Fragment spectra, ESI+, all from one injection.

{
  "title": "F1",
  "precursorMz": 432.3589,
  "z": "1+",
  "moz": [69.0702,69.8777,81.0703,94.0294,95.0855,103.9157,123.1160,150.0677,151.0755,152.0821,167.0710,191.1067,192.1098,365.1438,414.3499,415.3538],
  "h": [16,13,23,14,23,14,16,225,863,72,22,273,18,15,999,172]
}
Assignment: Level 4: C26H45N3O2 | [M+H]+. tR 8.5 min.
Assigned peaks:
- m/z 150.0677 C9H10O2+•
- m/z 151.0755 C9H11O2+
- m/z 152.0821 C7H10N3O+
- m/z 191.1067 C12H15O2+
- m/z 414.3499 C26H44N3O+ (H2O lost)

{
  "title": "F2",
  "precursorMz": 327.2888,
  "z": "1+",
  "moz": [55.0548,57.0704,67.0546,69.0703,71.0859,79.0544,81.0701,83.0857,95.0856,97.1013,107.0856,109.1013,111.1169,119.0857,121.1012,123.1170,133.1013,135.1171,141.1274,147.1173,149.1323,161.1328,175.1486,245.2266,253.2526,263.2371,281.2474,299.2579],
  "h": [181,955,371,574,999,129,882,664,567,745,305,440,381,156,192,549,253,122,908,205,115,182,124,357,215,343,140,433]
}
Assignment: Ion C20H39O3+, likely [M+H]+ of C20H38O3; structure open. tR 8.5 min.
Chance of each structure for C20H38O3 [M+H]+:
- 0.24 ethyl 10-oxooctadecanoate, CCCCCCCCC(=O)CCCCCCCCC(=O)OCC
- 0.76 not listed
Assigned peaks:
- m/z 55.0548 C4H7+
- m/z 57.0704 C4H9+
- m/z 67.0546 C5H7+
- m/z 69.0703 C5H9+
- m/z 71.0859 C5H11+
- m/z 79.0544 C6H7+
- m/z 81.0701 C6H9+
- m/z 83.0857 C6H11+
- m/z 95.0856 C7H11+
- m/z 97.1013 C7H13+
- m/z 107.0856 C8H11+
- m/z 109.1013 C8H13+
- m/z 111.1169 C8H15+
- m/z 119.0857 C9H11+
- m/z 121.1012 C9H13+
- m/z 123.1170 C9H15+
- m/z 133.1013 C10H13+
- m/z 135.1171 C10H15+
- m/z 141.1274 C9H17O+
- m/z 147.1173 C11H15+
- m/z 149.1323 C11H17+
- m/z 161.1328 C12H17+
- m/z 175.1486 C13H19+
- m/z 245.2266 C18H29+ (C2H10O3 lost)
- m/z 253.2526 C17H33O+ (C3H6O2 lost)
- m/z 263.2371 C18H31O+ (C2H8O2 lost)
- m/z 281.2474 C18H33O2+ (C2H6O lost)
- m/z 299.2579 C18H35O3+ (C2H4 lost)

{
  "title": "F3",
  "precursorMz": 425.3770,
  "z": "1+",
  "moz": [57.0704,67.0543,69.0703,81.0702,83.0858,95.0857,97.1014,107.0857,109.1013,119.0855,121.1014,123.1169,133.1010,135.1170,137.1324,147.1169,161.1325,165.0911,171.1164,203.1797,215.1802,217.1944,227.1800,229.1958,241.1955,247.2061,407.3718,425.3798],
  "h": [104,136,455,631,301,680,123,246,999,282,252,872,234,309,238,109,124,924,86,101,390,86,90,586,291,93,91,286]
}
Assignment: Ion formula C30H49O+; adduct and structure open. Likely class: Prenol lipids. tR 8.5 min.
Assigned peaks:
- m/z 57.0704 C4H9+
- m/z 67.0543 C5H7+
- m/z 69.0703 C5H9+
- m/z 81.0702 C6H9+
- m/z 83.0858 C6H11+
- m/z 95.0857 C7H11+
- m/z 97.1014 C7H13+
- m/z 107.0857 C8H11+
- m/z 109.1013 C8H13+
- m/z 119.0855 C9H11+
- m/z 121.1014 C9H13+
- m/z 123.1169 C9H15+
- m/z 133.1010 C10H13+
- m/z 135.1170 C10H15+
- m/z 137.1324 C10H17+
- m/z 147.1169 C11H15+
- m/z 161.1325 C12H17+
- m/z 171.1164 C13H15+
- m/z 203.1797 C15H23+
- m/z 215.1802 C16H23+
- m/z 217.1944 C16H25+
- m/z 227.1800 C17H23+
- m/z 229.1958 C17H25+
- m/z 241.1955 C18H25+
- m/z 247.2061 C17H27O+
- m/z 425.3798 C30H49O+ (precursor)

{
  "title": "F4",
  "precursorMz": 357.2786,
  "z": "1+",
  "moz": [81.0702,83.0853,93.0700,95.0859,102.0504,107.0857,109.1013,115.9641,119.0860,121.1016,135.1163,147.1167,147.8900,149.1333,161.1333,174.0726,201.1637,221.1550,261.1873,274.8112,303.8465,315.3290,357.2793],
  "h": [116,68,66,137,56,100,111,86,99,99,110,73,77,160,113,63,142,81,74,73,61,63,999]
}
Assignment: Ion formula C24H37O2+; adduct and structure open. Likely class: Steroids and steroid derivatives. tR 8.5 min.
Assigned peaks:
- m/z 81.0702 C6H9+
- m/z 83.0853 C6H11+
- m/z 93.0700 C7H9+
- m/z 95.0859 C7H11+
- m/z 107.0857 C8H11+
- m/z 109.1013 C8H13+
- m/z 119.0860 C9H11+
- m/z 121.1016 C9H13+
- m/z 135.1163 C10H15+
- m/z 147.1167 C11H15+
- m/z 149.1333 C11H17+
- m/z 161.1333 C12H17+
- m/z 201.1637 C15H21+
- m/z 221.1550 C14H21O2+
- m/z 357.2793 C24H37O2+ (precursor)

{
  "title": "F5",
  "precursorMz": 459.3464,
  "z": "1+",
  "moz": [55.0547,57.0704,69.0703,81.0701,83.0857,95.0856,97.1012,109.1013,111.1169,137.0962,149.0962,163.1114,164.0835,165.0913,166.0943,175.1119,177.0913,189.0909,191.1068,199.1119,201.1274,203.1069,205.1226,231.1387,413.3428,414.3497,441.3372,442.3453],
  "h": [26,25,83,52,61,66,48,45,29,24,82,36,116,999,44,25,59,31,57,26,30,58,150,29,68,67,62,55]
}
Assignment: Ion formula C29H47O4+; adduct and structure open. Likely class: Prenol lipids. tR 8.5 min.
Assigned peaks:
- m/z 69.0703 C5H9+
- m/z 81.0701 C6H9+
- m/z 83.0857 C6H11+
- m/z 95.0856 C7H11+
- m/z 97.1012 C7H13+
- m/z 109.1013 C8H13+
- m/z 149.0962 C10H13O+
- m/z 164.0835 C10H12O2+•
- m/z 165.0913 C10H13O2+
- m/z 177.0913 C11H13O2+
- m/z 191.1068 C12H15O2+
- m/z 203.1069 C13H15O2+
- m/z 205.1226 C13H17O2+
- m/z 413.3428 C28H45O2+ (CH2O2 lost)
- m/z 441.3372 C29H45O3+ (H2O lost)

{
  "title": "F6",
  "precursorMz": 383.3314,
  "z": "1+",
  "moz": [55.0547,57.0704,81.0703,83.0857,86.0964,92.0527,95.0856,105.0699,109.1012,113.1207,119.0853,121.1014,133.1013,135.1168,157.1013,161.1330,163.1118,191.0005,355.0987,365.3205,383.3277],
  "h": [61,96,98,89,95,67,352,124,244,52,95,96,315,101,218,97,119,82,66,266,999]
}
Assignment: No confident match or formula. tR 8.4 min.

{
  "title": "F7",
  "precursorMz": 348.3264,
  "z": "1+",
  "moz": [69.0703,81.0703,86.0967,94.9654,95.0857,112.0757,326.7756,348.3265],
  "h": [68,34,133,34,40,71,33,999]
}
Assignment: Ion formula C23H42NO+; adduct and structure open. Likely class: Piperidines. tR 9.0 min.
Assigned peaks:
- m/z 69.0703 C5H9+
- m/z 81.0703 C6H9+
- m/z 86.0967 C5H12N+
- m/z 95.0857 C7H11+
- m/z 112.0757 C6H10NO+
- m/z 348.3265 C23H42NO+ (precursor)

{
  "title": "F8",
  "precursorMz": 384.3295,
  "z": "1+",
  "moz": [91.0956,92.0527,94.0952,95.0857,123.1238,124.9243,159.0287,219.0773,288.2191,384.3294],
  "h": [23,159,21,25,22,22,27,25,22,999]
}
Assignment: Not annotated. tR 8.9 min.

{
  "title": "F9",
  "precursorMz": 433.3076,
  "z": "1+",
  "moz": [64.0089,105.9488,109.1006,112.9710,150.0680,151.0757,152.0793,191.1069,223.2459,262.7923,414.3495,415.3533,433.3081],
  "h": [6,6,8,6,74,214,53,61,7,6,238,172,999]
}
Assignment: Unknown. tR 8.5 min.

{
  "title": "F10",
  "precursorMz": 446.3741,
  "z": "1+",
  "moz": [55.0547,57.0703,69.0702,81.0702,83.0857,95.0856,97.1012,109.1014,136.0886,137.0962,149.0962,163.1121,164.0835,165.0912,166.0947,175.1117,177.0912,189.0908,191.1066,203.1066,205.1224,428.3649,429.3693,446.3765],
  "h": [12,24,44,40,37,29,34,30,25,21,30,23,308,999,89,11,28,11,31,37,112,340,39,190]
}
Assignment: Formula C27H47N3O2 ([M+H]+), rings plus double bonds: 6. No structure assigned. tR 8.9 min.
Assigned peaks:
- m/z 69.0702 C5H9+
- m/z 81.0702 C6H9+
- m/z 164.0835 C10H12O2+•
- m/z 165.0912 C10H13O2+
- m/z 205.1224 C13H17O2+
- m/z 428.3649 C27H46N3O+ (H2O lost)
- m/z 446.3765 C27H48N3O2+ (precursor)

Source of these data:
Source: Homo sapiens
Acquired on: Q Exactive
Method: C18 RP-UHPLC Q Exactive positive
Material: feces
Project: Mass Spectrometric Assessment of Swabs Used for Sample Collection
